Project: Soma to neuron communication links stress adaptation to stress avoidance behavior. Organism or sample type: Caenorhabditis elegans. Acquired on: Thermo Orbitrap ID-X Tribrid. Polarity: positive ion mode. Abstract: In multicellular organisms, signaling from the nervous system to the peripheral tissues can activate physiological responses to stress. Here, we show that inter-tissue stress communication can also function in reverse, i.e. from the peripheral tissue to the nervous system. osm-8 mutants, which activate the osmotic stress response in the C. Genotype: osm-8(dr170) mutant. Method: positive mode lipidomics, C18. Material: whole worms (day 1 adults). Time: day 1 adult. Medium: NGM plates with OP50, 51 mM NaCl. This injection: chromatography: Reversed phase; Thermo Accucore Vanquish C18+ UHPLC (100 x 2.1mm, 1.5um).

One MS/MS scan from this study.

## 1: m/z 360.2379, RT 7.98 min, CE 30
97.0650	999	C6H9O+
88.1119	976	C5H14N+
77.0311	938
104.9110	865

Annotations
1 (360.2379): Composition C18H34NO6+; not identified further. Estimated probability 0.91.
